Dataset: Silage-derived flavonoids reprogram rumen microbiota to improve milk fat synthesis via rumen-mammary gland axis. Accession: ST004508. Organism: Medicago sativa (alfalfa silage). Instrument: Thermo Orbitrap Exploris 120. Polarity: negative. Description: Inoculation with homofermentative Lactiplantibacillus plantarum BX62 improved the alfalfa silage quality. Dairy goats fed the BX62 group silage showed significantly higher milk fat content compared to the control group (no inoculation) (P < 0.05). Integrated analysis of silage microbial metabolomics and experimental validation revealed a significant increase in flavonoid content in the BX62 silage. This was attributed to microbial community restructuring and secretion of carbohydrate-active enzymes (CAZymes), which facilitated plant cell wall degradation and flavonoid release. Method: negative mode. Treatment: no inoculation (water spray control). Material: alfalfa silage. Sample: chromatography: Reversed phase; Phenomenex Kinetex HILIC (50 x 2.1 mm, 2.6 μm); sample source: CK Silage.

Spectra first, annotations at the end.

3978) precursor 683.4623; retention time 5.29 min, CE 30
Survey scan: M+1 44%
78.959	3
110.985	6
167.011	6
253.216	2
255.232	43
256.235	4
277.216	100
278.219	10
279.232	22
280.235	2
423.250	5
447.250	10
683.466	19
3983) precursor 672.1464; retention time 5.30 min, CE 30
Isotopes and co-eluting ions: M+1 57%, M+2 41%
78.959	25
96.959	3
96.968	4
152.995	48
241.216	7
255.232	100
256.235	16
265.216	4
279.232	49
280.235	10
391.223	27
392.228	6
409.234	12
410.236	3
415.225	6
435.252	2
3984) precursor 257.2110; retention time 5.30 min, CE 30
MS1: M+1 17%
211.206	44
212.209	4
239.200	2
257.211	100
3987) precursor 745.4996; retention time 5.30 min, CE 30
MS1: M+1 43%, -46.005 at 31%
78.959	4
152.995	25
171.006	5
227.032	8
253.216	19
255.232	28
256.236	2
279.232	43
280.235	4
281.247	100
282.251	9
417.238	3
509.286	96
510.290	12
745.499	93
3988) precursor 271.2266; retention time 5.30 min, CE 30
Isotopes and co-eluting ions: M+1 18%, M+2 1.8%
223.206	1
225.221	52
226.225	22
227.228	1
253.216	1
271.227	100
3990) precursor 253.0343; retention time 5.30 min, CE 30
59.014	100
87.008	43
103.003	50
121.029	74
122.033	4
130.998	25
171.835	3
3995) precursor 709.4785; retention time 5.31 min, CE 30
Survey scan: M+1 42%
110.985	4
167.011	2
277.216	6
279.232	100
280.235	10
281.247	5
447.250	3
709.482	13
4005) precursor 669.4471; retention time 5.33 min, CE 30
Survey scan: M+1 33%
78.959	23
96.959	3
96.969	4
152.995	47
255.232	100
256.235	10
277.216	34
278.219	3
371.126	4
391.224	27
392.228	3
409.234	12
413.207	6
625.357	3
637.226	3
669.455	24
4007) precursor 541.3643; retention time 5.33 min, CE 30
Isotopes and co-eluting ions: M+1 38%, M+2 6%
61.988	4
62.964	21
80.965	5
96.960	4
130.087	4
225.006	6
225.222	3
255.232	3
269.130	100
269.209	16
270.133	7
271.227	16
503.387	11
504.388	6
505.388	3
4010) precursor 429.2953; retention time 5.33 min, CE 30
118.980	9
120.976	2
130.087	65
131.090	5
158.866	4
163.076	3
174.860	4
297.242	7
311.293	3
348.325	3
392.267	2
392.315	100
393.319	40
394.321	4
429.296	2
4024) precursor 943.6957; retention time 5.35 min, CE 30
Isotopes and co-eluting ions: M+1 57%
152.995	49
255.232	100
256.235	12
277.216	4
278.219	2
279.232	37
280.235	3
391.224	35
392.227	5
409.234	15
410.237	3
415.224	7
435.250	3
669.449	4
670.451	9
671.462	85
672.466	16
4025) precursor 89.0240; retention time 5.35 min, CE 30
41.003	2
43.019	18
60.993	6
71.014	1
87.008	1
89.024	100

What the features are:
3978 (683.4623): Lipid *OCC(COP(=O)(O)OC)O* with * = 2 chains, 34:3 in total (C38H69O8P, [M-H]-), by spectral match.
Annotated peaks: m/z 683.466 C38H68O8P- precursor; m/z 277.216 C18H29O2-; m/z 255.232 C16H31O2-; m/z 167.011 C4H8O5P-; m/z 110.985 CH4O4P-
3983 (672.1464): Unassigned.
3984 (257.2110): Ion formula C15H29O3-; adduct and structure open. Likely class: Fatty Acyls. Estimated probability 1.00.
Annotated peaks: m/z 257.211 C15H29O3- precursor; m/z 211.206 C14H27O- (CH2O2 lost)
3987 (745.4996): Level 3: PG 34:2 | C40H75O10P | [M-H]-.
Annotated peaks: m/z 745.499 C40H74O10P- precursor; m/z 509.286 C24H46O9P-; m/z 281.247 C18H33O2-; m/z 279.232 C18H31O2-; m/z 255.232 C16H31O2-; m/z 253.216 C16H29O2-; m/z 227.032 C6H12O7P-; m/z 171.006 C3H8O6P-; m/z 152.995 C3H6O5P-
3988 (271.2266): Ion formula C16H31O3-; adduct and structure open. Likely class: Fatty Acyls.
Annotated peaks: m/z 271.227 C16H31O3- precursor; m/z 225.221 C15H29O- (CH2O2 lost)
3990 (253.0343): Ion formula C11H9O7-; adduct and structure open. Likely class: Benzene and substituted derivatives.
Annotated peaks: m/z 130.998 C4H3O5-; m/z 121.029 C7H5O2-; m/z 103.003 C3H3O4-; m/z 87.008 C3H3O3-; m/z 59.014 C2H3O2-
3995 (709.4785): Lipid *OCC(COP(=O)(O)OC)O* with * = 2 chains, 36:4 in total (C40H71O8P, [M-H]-), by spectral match.
Annotated peaks: m/z 709.482 C40H70O8P- precursor; m/z 447.250 C22H40O7P-; m/z 281.247 C18H33O2-; m/z 279.232 C18H31O2-; m/z 277.216 C18H29O2-; m/z 167.011 C4H8O5P-; m/z 110.985 CH4O4P-
4005 (669.4471): phosphatidic acid; PA 16:0_18:3; C37H67O8P; [M-H]-.
Annotated peaks: m/z 669.455 C37H66O8P- precursor; m/z 413.207 C21H34O6P-; m/z 409.234 C19H38O7P-; m/z 391.224 C19H36O6P-; m/z 277.216 C18H29O2-; m/z 255.232 C16H31O2-; m/z 152.995 C3H6O5P-; m/z 78.959 O3P-
4007 (541.3643): No annotation.
4010 (429.2953): No confident match or formula.
4024 (943.6957): No confident match or formula.
4025 (89.0240): Ion formula C3H5O3-; adduct and structure open. Possibly formed in the source.
Annotated peaks: m/z 89.024 C3H5O3- precursor; m/z 71.014 C3H3O2- (H2O lost); m/z 60.993 CHO3- (C2H4 lost); m/z 43.019 C2H3O- (CH2O2 lost); m/z 41.003 C2HO- (CH4O2 lost)
